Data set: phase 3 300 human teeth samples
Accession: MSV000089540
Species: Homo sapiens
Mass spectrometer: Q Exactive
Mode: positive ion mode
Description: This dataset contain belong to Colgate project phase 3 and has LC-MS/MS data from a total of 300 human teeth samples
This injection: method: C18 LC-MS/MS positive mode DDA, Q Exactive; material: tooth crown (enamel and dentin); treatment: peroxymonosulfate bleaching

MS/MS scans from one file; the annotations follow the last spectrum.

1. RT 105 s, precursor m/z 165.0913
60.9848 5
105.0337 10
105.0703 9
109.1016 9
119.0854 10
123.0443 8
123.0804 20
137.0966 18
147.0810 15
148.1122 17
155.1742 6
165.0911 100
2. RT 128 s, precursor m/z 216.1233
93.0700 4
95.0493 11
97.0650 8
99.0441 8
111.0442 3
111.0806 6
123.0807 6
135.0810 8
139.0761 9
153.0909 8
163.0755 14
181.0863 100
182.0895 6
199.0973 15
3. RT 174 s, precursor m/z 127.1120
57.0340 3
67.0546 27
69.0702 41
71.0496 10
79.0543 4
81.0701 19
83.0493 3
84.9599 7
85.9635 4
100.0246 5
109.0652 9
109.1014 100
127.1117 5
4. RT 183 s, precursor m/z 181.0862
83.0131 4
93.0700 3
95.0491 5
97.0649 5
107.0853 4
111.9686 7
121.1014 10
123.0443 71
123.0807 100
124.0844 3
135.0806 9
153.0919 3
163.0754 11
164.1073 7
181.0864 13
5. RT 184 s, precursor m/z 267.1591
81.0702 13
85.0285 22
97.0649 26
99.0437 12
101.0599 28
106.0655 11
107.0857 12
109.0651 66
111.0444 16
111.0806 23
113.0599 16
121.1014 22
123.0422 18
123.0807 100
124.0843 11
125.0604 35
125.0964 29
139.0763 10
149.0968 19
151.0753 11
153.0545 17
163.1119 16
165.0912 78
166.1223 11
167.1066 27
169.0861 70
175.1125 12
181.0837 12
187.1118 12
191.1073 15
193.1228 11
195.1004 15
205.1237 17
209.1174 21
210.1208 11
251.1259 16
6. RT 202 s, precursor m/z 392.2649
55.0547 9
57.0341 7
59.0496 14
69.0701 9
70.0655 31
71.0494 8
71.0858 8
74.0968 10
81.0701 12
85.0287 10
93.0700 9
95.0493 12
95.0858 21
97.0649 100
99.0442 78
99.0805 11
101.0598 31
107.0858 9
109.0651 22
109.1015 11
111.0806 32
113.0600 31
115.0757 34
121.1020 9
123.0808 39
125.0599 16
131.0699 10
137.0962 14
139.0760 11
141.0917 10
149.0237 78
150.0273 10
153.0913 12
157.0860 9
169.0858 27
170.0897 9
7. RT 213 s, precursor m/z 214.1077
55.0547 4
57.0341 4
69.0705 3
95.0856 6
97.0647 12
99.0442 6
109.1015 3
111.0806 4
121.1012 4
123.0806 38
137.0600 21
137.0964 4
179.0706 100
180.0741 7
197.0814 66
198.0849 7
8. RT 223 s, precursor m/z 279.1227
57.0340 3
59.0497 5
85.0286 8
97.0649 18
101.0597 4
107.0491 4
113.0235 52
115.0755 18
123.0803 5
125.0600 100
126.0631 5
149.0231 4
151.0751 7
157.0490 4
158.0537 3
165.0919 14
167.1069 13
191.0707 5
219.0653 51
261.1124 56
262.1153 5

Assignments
1 (165.0913): C10H13O2+; most likely C10H12O2 as [M+H]+. No structure assigned. (p = 0.99).
Assigned peaks: m/z 105.0337 C7H5O+ (C3H8O lost); m/z 105.0703 C8H9+ (C2H4O2 lost); m/z 109.1016 C8H13+ (C2O2 lost); m/z 119.0854 C9H11+ (CH2O2 lost); m/z 123.0443 C7H7O2+ (C3H6 lost); m/z 137.0966 C9H13O+ (CO lost); m/z 147.0810 C10H11O+ (H2O lost); m/z 165.0911 C10H13O2+ (precursor)
Chance of each structure for C10H12O2 [M+H]+: 3(p-tolyl)propionic-acid, Cc1ccc(CCC(=O)O)cc1 4%; 1-phenylethyl acetate, CC(=O)OC(C)c1ccccc1 3%; 5-hex-2-enylidenefuran-2-one, CCCC=CC=C1C=CC(=O)O1 3%; other 90%
2 (216.1233): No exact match. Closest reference: 2-((1S)-1-Hydroxypentyl)-4-methoxy-2,3-dihydropyran-6-one, CCCCC(O)C1CC(OC)=CC(=O)O1 ([M+NH4]+ 232.1543), shifted by -16.0313 (-CH4). That gives C10H14O4 ([M+NH4]+). Treat the relationship as a lead only.
Assigned peaks: m/z 93.0700 C7H9+; m/z 95.0493 C6H7O+; m/z 97.0650 C6H9O+; m/z 111.0442 C6H7O2+; m/z 111.0806 C7H11O+; m/z 135.0810 C9H11O+ (CH7NO3 lost); m/z 139.0761 C8H11O2+ (C2H7NO2 lost); m/z 153.0909 C9H13O2+ (CH5NO2 lost); m/z 163.0755 C10H11O2+ (2 H2O + NH3 lost); m/z 181.0863 C10H13O3+ (H2O + NH3 lost); m/z 199.0973 C10H15O4+ (NH3 lost)
3 (127.1120): Composition C8H15O+; not identified further. (p = 1.00).
Assigned peaks: m/z 67.0546 C5H7+ (C3H8O lost); m/z 69.0702 C5H9+ (C3H6O lost); m/z 71.0496 C4H7O+ (C4H8 lost); m/z 79.0543 C6H7+ (C2H8O lost); m/z 81.0701 C6H9+ (C2H6O lost); m/z 109.1014 C8H13+ (H2O lost); m/z 127.1117 C8H15O+ (precursor)
4 (181.0862): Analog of Vanillin (COc1cc(C=O)ccc1O); mass difference +28.0313, +C2H4. Ion C10H13O3+, neutral C10H12O3. The formula is firmer than the structure.
Assigned peaks: m/z 93.0700 C7H9+ (C3H4O3 lost); m/z 95.0491 C6H7O+ (C4H6O2 lost); m/z 97.0649 C6H9O+ (C4H4O2 lost); m/z 107.0853 C8H11+ (C2H2O3 lost); m/z 123.0443 C7H7O2+ (C3H6O lost); m/z 135.0806 C9H11O+ (CH2O2 lost); m/z 153.0919 C9H13O2+ (CO lost); m/z 163.0754 C10H11O2+ (H2O lost); m/z 181.0864 C10H13O3+ (precursor)
5 (267.1591): Composition C15H23O4+; not identified further.
Assigned peaks: m/z 81.0702 C6H9+; m/z 85.0285 C4H5O2+; m/z 97.0649 C6H9O+; m/z 99.0437 C5H7O2+; m/z 101.0599 C5H9O2+; m/z 107.0857 C8H11+; m/z 109.0651 C7H9O+; m/z 111.0444 C6H7O2+; m/z 111.0806 C7H11O+; m/z 113.0599 C6H9O2+; m/z 121.1014 C9H13+; m/z 125.0604 C7H9O2+; m/z 125.0964 C8H13O+; m/z 139.0763 C8H11O2+; m/z 149.0968 C10H13O+; m/z 151.0753 C9H11O2+; m/z 153.0545 C8H9O3+; m/z 163.1119 C11H15O+; m/z 165.0912 C10H13O2+; m/z 167.1066 C10H15O2+; m/z 169.0861 C9H13O3+ (C6H10O lost); m/z 175.1125 C12H15O+ (C3H8O3 lost); m/z 187.1118 C13H15O+ (C2H8O3 lost); m/z 191.1073 C12H15O2+ (C3H8O2 lost); m/z 193.1228 C12H17O2+ (C3H6O2 lost); m/z 205.1237 C13H17O2+ (C2H6O2 lost); m/z 209.1174 C12H17O3+ (C3H6O lost)
6 (392.2649): Composition C19H38NO7+; not identified further.
Assigned peaks: m/z 55.0547 C4H7+; m/z 57.0341 C3H5O+; m/z 59.0496 C3H7O+; m/z 69.0701 C5H9+; m/z 71.0494 C4H7O+; m/z 71.0858 C5H11+; m/z 81.0701 C6H9+; m/z 85.0287 C4H5O2+; m/z 93.0700 C7H9+; m/z 95.0493 C6H7O+; m/z 95.0858 C7H11+; m/z 97.0649 C6H9O+; m/z 99.0442 C5H7O2+; m/z 99.0805 C6H11O+; m/z 101.0598 C5H9O2+; m/z 107.0858 C8H11+; m/z 109.0651 C7H9O+; m/z 109.1015 C8H13+; m/z 111.0806 C7H11O+; m/z 113.0600 C6H9O2+; m/z 115.0757 C6H11O2+; m/z 121.1020 C9H13+; m/z 125.0599 C7H9O2+; m/z 131.0699 C6H11O3+; m/z 137.0962 C9H13O+; m/z 139.0760 C8H11O2+; m/z 141.0917 C8H13O2+; m/z 149.0237 C8H5O3+; m/z 153.0913 C9H13O2+; m/z 157.0860 C8H13O3+; m/z 169.0858 C9H13O3+
7 (214.1077): Composition C10H16NO4+; not identified further. (p = 1.00).
Assigned peaks: m/z 95.0856 C7H11+; m/z 97.0647 C6H9O+; m/z 99.0442 C5H7O2+; m/z 121.1012 C9H13+ (CH3NO4 lost); m/z 137.0600 C8H9O2+ (C2H7NO2 lost); m/z 179.0706 C10H11O3+ (H2O + NH3 lost); m/z 197.0814 C10H13O4+ (NH3 lost)
8 (279.1227): C15H19O5+; most likely C15H18O5 as [M+H]+. No structure assigned. (p = 0.86).
Assigned peaks: m/z 59.0497 C3H7O+; m/z 85.0286 C4H5O2+; m/z 97.0649 C6H9O+; m/z 101.0597 C5H9O2+; m/z 107.0491 C7H7O+; m/z 113.0235 C5H5O3+; m/z 115.0755 C6H11O2+; m/z 125.0600 C7H9O2+; m/z 151.0751 C9H11O2+; m/z 165.0919 C10H13O2+; m/z 167.1069 C10H15O2+; m/z 191.0707 C11H11O3+ (C4H8O2 lost); m/z 219.0653 C12H11O4+ (C3H8O lost); m/z 261.1124 C15H17O4+ (H2O lost)
